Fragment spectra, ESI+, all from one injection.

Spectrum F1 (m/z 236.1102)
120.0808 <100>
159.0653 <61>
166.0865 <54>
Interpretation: No annotation. It comes off at 8.9 min.

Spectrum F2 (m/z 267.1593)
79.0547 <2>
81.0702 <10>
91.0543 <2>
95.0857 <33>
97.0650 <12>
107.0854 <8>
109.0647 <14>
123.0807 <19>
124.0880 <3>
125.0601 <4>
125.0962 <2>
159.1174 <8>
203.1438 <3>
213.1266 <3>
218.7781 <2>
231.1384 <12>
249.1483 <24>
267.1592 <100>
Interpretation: Ion C15H23O4+, likely [M+H]+ of C15H22O4; structure open. Likely class: Oxepanes. It comes off at 9.0 min.
Chance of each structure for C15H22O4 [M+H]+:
Sambucinol, CC1=CC23OC4C(O)CC(C)(C4(CO)O2)C3(C)CC1 0.22
something else 0.78

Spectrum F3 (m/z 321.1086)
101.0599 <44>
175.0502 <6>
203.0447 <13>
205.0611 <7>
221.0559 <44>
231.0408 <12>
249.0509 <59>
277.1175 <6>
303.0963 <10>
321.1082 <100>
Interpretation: Ion C15H17N2O6+, likely [M+H]+ of C15H16N2O6; structure open. It comes off at 9.0 min.

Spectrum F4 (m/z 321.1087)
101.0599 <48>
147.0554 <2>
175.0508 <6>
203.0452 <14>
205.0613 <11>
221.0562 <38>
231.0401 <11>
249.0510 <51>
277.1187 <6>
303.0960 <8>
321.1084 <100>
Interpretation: Ion C15H17N2O6+, likely [M+H]+ of C15H16N2O6; structure open. Likely class: Pyridines and derivatives. It comes off at 9.1 min.

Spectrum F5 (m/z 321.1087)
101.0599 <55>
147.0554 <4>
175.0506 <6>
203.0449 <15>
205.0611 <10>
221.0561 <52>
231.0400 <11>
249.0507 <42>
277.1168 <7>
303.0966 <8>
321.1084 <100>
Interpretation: Ion C15H17N2O6+, likely [M+H]+ of C15H16N2O6; structure open. Likely class: Pyridines and derivatives. It comes off at 9.2 min.

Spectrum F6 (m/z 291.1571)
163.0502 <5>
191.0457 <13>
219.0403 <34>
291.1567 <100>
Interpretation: No annotation. It comes off at 9.2 min.

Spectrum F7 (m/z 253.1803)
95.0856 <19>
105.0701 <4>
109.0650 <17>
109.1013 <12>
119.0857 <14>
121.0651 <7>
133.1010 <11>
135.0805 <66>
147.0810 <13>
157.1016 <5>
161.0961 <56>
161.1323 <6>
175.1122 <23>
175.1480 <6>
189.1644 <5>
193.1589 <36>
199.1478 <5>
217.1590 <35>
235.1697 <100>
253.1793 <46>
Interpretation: Ion C15H25O3+, likely [M+H]+ of C15H24O3; structure open. It comes off at 9.3 min.

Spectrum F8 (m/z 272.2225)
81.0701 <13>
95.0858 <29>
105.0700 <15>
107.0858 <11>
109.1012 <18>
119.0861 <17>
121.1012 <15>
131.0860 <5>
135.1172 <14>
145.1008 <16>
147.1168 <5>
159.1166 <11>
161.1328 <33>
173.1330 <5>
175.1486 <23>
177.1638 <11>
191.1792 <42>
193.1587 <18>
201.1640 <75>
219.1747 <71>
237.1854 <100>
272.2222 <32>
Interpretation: The ion is C15H30NO3+. It comes off at 9.3 min.

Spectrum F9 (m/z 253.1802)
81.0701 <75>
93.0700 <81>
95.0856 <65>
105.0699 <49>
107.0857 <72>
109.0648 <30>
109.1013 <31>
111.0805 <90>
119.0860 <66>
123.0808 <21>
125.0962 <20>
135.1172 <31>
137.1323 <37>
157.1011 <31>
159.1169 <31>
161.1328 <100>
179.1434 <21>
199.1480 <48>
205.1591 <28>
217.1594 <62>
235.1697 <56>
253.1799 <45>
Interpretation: The ion is C15H25O3+. It comes off at 9.4 min.

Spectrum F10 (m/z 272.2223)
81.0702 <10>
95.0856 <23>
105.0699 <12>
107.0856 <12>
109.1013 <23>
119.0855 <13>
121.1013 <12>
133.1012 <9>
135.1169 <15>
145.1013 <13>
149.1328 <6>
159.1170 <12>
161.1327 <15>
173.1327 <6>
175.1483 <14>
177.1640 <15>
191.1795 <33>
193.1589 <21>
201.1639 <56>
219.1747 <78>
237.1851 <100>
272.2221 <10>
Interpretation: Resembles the [M+NH4]+ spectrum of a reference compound (C=CC(C)(O)CCC=C(C)C1CC=C(C)C(=O)O1, m/z 268.1907); the precursor differs by +H4. That gives C15H26O3 ([M+NH4]+). The formula is firmer than the structure. It comes off at 9.4 min.

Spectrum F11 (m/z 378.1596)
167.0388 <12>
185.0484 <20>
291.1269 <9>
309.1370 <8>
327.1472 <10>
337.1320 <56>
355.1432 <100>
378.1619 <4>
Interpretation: Unknown. It comes off at 9.4 min.

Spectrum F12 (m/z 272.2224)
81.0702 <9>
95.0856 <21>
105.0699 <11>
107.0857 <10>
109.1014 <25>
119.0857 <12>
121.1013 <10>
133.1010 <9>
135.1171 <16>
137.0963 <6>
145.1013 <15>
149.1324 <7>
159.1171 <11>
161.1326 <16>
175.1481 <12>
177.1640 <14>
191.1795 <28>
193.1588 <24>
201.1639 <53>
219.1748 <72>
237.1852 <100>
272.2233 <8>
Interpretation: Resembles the [M+NH4]+ spectrum of a known compound (C=CC(C)(O)CCC=C(C)C1CC=C(C)C(=O)O1, m/z 268.1907); the precursor differs by +H4. So [M+NH4]+ of C15H26O3. Treat the relationship as a lead only. It comes off at 9.5 min.

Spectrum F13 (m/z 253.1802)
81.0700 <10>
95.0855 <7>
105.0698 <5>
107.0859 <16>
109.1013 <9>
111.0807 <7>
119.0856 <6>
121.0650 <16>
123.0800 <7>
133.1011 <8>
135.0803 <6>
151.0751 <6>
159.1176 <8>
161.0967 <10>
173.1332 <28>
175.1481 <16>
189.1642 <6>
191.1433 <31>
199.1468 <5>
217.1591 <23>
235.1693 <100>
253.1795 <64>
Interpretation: The ion is C15H25O3+. It comes off at 9.5 min.

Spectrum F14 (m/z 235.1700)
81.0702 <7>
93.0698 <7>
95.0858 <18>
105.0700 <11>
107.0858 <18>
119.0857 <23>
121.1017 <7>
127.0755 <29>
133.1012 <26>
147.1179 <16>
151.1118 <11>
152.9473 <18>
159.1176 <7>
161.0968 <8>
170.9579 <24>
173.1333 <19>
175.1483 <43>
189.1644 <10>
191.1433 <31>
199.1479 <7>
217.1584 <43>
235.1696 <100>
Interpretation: The ion is C15H23O2+. May be an in-source fragment of F13. It comes off at 9.5 min.

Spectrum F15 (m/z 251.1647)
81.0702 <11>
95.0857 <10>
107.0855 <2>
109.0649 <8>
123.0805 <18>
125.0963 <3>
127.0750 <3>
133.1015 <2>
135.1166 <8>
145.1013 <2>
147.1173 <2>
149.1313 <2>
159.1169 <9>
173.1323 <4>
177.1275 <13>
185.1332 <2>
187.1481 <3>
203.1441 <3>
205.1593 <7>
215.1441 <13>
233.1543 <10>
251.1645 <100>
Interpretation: Ion C15H23O3+, likely [M+H]+ of C15H22O3; structure open. It comes off at 9.6 min.

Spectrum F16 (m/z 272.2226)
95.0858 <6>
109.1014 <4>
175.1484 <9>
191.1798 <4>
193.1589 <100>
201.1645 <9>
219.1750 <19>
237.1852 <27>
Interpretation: Ion C15H30NO3+, likely [M+NH4]+ of C15H26O3; structure open. It comes off at 9.6 min.

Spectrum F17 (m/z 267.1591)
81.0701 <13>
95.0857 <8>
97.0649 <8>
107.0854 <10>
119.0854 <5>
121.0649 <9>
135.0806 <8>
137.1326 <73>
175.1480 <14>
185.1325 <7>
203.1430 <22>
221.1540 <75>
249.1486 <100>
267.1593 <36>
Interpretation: Ion C15H23O4+, likely [M+H]+ of C15H22O4; structure open. It comes off at 9.7 min.
Chance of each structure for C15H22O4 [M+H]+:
CC(C(=O)O)=C1CCC2(C)CCC(O)C(C)C2C1=O 0.11
CC1(C)C2CCC1(C)C(C=C(CC(=O)O)C(=O)O)C2 0.04
something else 0.85

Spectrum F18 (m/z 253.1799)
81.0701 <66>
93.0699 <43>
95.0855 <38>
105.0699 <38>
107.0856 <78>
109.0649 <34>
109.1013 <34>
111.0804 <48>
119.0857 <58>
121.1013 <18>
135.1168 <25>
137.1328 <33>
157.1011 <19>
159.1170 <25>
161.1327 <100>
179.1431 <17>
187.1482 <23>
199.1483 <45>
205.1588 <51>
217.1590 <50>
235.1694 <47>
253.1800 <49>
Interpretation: The ion is C15H25O3+. It comes off at 9.7 min.

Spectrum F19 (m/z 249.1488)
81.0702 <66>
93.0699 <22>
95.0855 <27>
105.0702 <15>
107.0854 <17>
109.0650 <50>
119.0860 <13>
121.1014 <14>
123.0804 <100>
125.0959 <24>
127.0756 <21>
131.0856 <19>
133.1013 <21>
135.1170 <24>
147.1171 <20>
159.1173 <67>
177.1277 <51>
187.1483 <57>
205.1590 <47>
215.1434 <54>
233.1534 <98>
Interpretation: The ion is C15H21O3+. May be an in-source fragment of F17. It comes off at 9.7 min.

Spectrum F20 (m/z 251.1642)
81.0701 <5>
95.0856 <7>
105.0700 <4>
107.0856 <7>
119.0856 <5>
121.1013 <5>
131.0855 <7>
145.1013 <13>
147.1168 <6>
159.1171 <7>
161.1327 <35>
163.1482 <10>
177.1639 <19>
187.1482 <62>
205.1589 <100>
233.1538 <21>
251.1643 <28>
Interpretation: The ion is C15H23O3+. It comes off at 9.8 min.

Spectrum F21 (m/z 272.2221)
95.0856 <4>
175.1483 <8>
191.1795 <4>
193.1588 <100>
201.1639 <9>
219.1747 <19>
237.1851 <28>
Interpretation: The ion is C15H30NO3+. It comes off at 9.8 min.

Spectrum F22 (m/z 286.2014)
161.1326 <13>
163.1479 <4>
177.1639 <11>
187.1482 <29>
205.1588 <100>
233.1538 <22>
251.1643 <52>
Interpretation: The ion is C15H28NO4+. It comes off at 9.9 min.

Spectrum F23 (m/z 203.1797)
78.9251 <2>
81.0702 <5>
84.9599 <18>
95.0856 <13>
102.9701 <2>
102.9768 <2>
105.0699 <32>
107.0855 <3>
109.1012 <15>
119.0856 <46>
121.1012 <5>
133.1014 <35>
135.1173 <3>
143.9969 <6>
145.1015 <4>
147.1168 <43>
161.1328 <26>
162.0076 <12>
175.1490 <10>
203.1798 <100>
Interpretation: The ion is C15H23+. It comes off at 9.9 min.

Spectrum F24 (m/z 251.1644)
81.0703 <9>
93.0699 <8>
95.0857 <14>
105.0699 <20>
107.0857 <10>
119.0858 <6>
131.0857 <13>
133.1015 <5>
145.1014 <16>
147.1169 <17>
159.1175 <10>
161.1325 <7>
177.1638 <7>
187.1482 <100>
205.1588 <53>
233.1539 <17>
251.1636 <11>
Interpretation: Ion C15H23O3+, likely [M+H]+ of C15H22O3; structure open. It comes off at 10.4 min.

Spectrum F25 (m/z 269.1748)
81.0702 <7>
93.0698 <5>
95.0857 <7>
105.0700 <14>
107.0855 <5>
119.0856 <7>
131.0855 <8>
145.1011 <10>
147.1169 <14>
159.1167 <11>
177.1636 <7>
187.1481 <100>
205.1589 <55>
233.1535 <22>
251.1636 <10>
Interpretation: Ion C15H25O4+, likely [M+H]+ of C15H24O4; structure open. It comes off at 10.4 min.

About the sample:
Species: Fusarium culmorum
Mass spectrometer: Q-Exactive
Preparation in this study: Extracts from PDA agar plates; untargeted LC-MS/MS on a Q-Exactive.
Medium: PDA agar
Treatment: monoculture
Dataset: Fusarium - Serratia Interaction
Tags: Fusarium, Serratia, Microbial Interaction, Non-targted Metabolomics
